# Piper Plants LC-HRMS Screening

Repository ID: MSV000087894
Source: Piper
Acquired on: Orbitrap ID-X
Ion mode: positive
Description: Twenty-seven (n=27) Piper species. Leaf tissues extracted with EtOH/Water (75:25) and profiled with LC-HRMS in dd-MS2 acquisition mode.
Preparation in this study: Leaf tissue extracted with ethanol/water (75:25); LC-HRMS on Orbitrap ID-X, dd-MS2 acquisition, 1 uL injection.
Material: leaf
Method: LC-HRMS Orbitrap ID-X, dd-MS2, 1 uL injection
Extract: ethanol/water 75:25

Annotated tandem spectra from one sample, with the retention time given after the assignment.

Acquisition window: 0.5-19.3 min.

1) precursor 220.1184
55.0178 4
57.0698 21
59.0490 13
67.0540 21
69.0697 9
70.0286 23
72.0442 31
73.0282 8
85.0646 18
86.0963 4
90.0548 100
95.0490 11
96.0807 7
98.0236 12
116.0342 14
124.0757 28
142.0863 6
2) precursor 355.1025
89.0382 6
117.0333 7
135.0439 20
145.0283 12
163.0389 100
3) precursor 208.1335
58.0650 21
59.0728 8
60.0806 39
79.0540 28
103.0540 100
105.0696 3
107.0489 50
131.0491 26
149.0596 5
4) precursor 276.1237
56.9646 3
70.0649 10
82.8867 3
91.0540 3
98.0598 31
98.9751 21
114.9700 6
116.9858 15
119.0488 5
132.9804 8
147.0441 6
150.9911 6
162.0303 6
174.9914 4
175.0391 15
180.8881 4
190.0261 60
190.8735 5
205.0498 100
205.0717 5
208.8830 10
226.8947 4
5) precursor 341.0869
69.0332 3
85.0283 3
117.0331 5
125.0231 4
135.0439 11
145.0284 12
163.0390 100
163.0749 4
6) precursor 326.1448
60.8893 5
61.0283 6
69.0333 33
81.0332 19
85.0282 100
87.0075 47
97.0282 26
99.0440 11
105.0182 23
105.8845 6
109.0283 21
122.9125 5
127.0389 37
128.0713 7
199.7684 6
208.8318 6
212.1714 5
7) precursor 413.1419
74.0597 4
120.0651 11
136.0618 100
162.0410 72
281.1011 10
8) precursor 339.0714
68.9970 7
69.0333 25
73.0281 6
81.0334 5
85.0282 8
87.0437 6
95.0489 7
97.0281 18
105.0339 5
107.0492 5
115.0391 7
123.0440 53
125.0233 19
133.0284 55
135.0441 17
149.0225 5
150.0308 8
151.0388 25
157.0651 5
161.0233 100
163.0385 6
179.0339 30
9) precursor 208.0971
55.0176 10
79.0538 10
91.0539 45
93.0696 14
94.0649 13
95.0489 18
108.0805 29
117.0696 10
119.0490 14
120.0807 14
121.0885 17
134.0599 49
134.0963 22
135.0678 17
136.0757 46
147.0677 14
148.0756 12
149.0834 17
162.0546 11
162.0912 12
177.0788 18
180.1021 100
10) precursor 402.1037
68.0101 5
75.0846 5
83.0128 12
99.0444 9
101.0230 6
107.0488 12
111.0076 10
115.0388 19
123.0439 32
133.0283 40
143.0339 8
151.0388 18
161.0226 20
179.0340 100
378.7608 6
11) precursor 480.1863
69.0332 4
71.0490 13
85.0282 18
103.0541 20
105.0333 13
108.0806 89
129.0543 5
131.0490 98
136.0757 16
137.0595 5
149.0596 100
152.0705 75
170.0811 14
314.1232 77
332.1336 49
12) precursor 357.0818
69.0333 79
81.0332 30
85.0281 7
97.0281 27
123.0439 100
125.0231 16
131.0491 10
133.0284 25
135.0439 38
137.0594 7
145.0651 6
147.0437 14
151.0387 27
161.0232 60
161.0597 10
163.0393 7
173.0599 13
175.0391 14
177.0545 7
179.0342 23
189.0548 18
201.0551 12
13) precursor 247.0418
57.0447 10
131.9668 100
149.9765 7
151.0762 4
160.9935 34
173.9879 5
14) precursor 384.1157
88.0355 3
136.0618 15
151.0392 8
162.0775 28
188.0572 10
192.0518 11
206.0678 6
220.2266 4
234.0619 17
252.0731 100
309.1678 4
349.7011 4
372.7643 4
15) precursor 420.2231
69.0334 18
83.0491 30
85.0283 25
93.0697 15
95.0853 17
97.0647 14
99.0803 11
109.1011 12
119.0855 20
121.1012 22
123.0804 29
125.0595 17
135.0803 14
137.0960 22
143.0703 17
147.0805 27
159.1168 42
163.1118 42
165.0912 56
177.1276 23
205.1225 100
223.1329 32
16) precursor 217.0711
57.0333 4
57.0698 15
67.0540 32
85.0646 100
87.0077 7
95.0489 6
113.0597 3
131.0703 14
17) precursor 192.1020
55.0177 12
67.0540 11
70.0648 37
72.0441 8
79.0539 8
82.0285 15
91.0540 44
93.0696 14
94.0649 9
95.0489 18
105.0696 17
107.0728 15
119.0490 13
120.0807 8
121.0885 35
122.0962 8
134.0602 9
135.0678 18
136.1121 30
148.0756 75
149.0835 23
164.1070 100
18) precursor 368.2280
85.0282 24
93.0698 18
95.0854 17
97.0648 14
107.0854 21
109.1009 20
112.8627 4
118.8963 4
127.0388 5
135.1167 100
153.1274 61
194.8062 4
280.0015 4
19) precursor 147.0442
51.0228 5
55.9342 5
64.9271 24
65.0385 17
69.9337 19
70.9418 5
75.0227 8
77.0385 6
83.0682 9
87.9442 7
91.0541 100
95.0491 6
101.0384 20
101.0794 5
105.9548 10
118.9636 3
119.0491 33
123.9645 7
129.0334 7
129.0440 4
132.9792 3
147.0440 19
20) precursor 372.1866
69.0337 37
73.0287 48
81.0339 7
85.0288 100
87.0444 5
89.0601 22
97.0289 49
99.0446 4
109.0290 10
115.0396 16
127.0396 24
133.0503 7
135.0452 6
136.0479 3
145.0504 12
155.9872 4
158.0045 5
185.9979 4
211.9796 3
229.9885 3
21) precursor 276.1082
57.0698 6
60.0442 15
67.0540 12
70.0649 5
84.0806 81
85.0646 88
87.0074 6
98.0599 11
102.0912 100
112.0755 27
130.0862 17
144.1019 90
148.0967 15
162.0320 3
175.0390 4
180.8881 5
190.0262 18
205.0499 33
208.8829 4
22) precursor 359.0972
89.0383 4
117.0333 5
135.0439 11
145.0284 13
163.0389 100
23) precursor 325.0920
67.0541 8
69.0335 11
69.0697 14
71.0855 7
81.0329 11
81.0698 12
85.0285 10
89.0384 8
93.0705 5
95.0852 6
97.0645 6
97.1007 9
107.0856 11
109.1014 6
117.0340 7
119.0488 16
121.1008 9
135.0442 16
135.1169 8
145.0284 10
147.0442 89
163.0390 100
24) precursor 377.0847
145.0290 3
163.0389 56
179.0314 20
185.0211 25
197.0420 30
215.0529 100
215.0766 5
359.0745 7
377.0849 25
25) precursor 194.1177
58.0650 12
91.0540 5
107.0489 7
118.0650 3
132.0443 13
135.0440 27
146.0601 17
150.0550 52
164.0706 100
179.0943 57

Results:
1 (220.1184): [M+H]+ of pantothenic acid (C9H17NO5); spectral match. CC(C)(CO)C(O)C(=O)NCCC(=O)O. Compound class: Organooxygen compounds. Observed at 132 s.
2 (355.1025): Level 2: Chlorogenic Acid | C16H18O9 | [M+H]+ | O=C(C=Cc1ccc(O)c(O)c1)OC1CC(O)(C(=O)O)CC(O)C1O Ambiguous: Cryptochlorogenic acid (O=C(C=Cc1ccc(O)c(O)c1)OC1C(O)CC(O)(C(=O)O)CC1O) fits too. Belongs to Organic oxygen compounds > Organooxygen compounds. Observed at 158 s.
3 (208.1335): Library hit: Phenylalanine betaine; C12H17NO2; [M+H]+; C[N+](C)(C)C(Cc1ccccc1)C(=O)[O-]. Belongs to Carboxylic acids and derivatives. Observed at 147 s.
4 (276.1237): C15H18NO4+; most likely C15H17NO4 as [M+H]+. No structure assigned. Confidence 0.96. Observed at 137 s.
Possible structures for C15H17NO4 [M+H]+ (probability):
- 49% COc1cc2c(cc1C=CC(=O)N1CCCC1)OCO2
- 5% COc1cc(C=CC(=O)N2CCCC2)cc2c1OCO2
- 46% other
5 (341.0869): Composition C15H17O9+; not identified further. Confidence 0.98. Observed at 132 s.
6 (326.1448): C12H24NO9+; most likely C12H20O9 as [M+NH4]+. No structure assigned. Class: Organooxygen compounds. Confidence 0.94. Observed at 176 s.
Possible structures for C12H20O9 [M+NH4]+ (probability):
- 15% CC(C)OC1OC(COC(=O)CC(=O)O)C(O)C(O)C1O (in silico)
- 7% CCCOC1OC(COC(=O)CC(=O)O)C(O)C(O)C1O (in silico)
- 78% other
7 (413.1419): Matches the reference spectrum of N6-Threonylcarbamoyladenosine. Formula C15H20N6O8, ion [M+H]+, structure CC(O)C(NC(=O)Nc1ncnc2c1ncn2C1OC(CO)C(O)C1O)C(=O)O. (Nucleosides, nucleotides, and analogues > Purine nucleosides). Observed at 180 s.
8 (339.0714): C15H15O9+; most likely C15H14O9 as [M+H]+. No structure assigned. Class: Coumarins and derivatives. Observed at 138 s.
9 (208.0971): C11H14NO3+; most likely C11H13NO3 as [M+H]+. No structure assigned. Confidence 0.82. Observed at 188 s.
10 (402.1037): Ion formula probably C16H20NO11+. Observed at 185 s.
11 (480.1863): Composition C23H30NO10+; not identified further. Observed at 174 s.
12 (357.0818): Composition C15H17O10+; not identified further. Observed at 132 s.
13 (247.0418): [M+H]+ of Thiamethoxam desnitro (C8H11ClN4OS); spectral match. CN1COCN(Cc2cnc(Cl)s2)C1=N. Observed at 173 s.
14 (384.1157): Neutral formula C14H17N5O8 ([M+H]+); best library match S-N6-succinyladenosine, SMILES C(CC(=O)O)(Nc1ncnc2c1ncn2C1OC(CO)C(O)C1O)C(=O)O. (Nucleosides, nucleotides, and analogues / Purine nucleosides). Observed at 125 s.
15 (420.2231): C19H34NO9+; most likely C19H30O9 as [M+NH4]+. No structure assigned. Confidence 0.97. Observed at 183 s.
16 (217.0711): Ion formula probably C9H13O6+. Observed at 144 s.
17 (192.1020): Composition C11H14NO2+; not identified further. Confidence 0.98. Observed at 141 s.
18 (368.2280): C16H34NO8+; most likely C16H30O8 as [M+NH4]+. No structure assigned. Confidence 0.95. Observed at 153 s.
19 (147.0442): Composition C9H7O2+; not identified further. Confidence 1.00. Observed at 153 s.
20 (372.1866): C14H30NO10+; most likely C14H26O10 as [M+NH4]+. No structure assigned. Class: Organooxygen compounds. Observed at 131 s.
Possible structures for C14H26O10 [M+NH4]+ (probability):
- 24% CCCOC1OC(COC2OCC(O)C(O)C2O)C(O)C(O)C1O
- 4% CC(C)OC1OC(COC2OCC(O)C(O)C2O)C(O)C(O)C1O
- 72% other
21 (276.1082): Composition C11H18NO7+; not identified further. Class: Carboxylic acids and derivatives. Confidence 0.97. Observed at 160 s.
22 (359.0972): Composition C15H19O10+; not identified further. Observed at 187 s.
23 (325.0920): Level 3: related to the [M+H]+ ion of 1,3,4-trihydroxy-5-[(E)-3-(4-hydroxyphenyl)prop-2-enoyl]oxycyclohexane-1-carboxylic acid, O=C(C=Cc1ccc(O)cc1)OC1CC(O)(C(=O)O)CC(O)C1O, with -CH2 (-14.0157 Da). (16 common, 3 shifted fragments) Likely C15H16O8, observed as [M+H]+. The scaffold is a hypothesis. Observed at 186 s.
24 (377.0847): Chlorogenic Acid, C16H18O9, [M+Na]+, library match (level 2). SMILES C1(O)CC(O)(C(=O)O)CC(OC(=O)C=Cc2ccc(O)c(O)c2)C1O. Compound class: Organooxygen compounds. Observed at 194 s.
25 (194.1177): Composition C11H16NO2+; not identified further. Observed at 141 s.
